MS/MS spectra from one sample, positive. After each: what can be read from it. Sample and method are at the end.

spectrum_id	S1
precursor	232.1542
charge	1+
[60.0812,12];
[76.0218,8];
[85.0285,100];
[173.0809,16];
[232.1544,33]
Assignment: Ion formula C11H22NO4+; adduct and structure open. Class: Fatty Acyls. It comes off at 17 s.
Assigned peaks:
  60.0812 C3H10N+
  85.0285 C4H5O2+
  173.0809 C8H13O4+ loss of C3H9N
  232.1544 C11H22NO4+ precursor

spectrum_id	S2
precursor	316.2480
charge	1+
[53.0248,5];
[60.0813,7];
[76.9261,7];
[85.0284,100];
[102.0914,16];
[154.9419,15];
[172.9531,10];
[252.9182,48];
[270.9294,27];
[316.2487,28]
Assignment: Ion formula C17H34NO4+; adduct and structure open. Class: Fatty Acyls. It comes off at 26 s.
Assigned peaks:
  60.0813 C3H10N+
  85.0284 C4H5O2+
  102.0914 C5H12NO+
  316.2487 C17H34NO4+ precursor

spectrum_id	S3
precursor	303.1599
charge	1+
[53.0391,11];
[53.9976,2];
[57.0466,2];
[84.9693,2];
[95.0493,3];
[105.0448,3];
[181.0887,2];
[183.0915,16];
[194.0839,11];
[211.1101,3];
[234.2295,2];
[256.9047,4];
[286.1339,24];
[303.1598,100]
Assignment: C19H19N4+ fits the precursor and fragments; [M+H]+ of C19H18N4. Structure not assigned. It comes off at 28 s.
Assigned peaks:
  53.0391 C4H5+
  105.0448 C6H5N2+
  183.0915 C12H11N2+
  194.0839 C13H10N2+•
  211.1101 C13H13N3+•
  286.1339 C19H16N3+ loss of NH3
  303.1598 C19H19N4+ precursor

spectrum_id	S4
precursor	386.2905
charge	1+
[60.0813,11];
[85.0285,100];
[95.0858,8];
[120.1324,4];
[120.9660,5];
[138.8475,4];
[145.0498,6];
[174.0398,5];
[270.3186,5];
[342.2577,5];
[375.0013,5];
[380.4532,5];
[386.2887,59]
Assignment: CAR 14:1;O, C21H39NO5, [M+H]+; acylcarnitine by its class-specific fragments. It comes off at 31 s.
Assigned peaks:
  60.0813 C3H10N+
  85.0285 C4H5O2+
  95.0858 C7H11+
  145.0498 C6H9O4+
  174.0398 C6H8NO5+
  386.2887 C21H40NO5+ precursor

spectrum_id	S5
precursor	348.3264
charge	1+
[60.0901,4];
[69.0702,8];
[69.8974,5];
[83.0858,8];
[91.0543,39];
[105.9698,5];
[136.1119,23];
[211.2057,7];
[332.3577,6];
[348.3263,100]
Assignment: Ion formula C23H42NO+; adduct and structure open. Class: Benzene and substituted derivatives. It comes off at 328 s.
Assigned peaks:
  69.0702 C5H9+
  83.0858 C6H11+
  91.0543 C7H7+
  136.1119 C9H14N+
  211.2057 C14H27O+
  348.3263 C23H42NO+ precursor

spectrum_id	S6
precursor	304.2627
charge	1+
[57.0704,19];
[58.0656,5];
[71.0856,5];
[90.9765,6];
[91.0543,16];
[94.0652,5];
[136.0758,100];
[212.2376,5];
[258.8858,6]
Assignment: Ion formula C20H34NO+; adduct and structure open. It comes off at 427 s.
Assigned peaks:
  57.0704 C4H9+
  58.0656 C3H8N+
  71.0856 C5H11+
  91.0543 C7H7+
  94.0652 C6H8N+
  136.0758 C8H10NO+
  212.2376 C14H30N+ loss of C6H4O

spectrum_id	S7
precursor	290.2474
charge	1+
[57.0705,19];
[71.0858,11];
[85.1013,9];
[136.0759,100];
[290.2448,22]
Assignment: Ion C19H32NO+, likely [M+H]+ of C19H31NO; structure open. It comes off at 436 s.
Assigned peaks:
  57.0705 C4H9+
  71.0858 C5H11+
  85.1013 C6H13+
  136.0759 C8H10NO+
  290.2448 C19H32NO+ precursor

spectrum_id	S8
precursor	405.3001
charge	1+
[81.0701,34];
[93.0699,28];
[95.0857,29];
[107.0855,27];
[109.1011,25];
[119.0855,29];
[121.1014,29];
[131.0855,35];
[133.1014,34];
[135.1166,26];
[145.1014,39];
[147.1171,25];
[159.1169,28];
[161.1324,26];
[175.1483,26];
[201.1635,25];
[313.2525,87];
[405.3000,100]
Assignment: Ion formula C25H41O4+; adduct and structure open. Class: Glycerolipids. It comes off at 448 s.
Assigned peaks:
  81.0701 C6H9+
  93.0699 C7H9+
  95.0857 C7H11+
  107.0855 C8H11+
  109.1011 C8H13+
  119.0855 C9H11+
  121.1014 C9H13+
  131.0855 C10H11+
  133.1014 C10H13+
  135.1166 C10H15+
  145.1014 C11H13+
  147.1171 C11H15+
  159.1169 C12H15+
  161.1324 C12H17+
  175.1483 C13H19+
  201.1635 C15H21+
  313.2525 C22H33O+ loss of C3H8O3
  405.3000 C25H41O4+ precursor

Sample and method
Sample origin: Mus musculus
Acquired on: Q Exactive
Preparation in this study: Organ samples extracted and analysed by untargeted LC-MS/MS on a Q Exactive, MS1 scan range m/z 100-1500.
Material: lung
Sex: female
Data set: ABX 3D Mouse Plates 22-28
MassIVE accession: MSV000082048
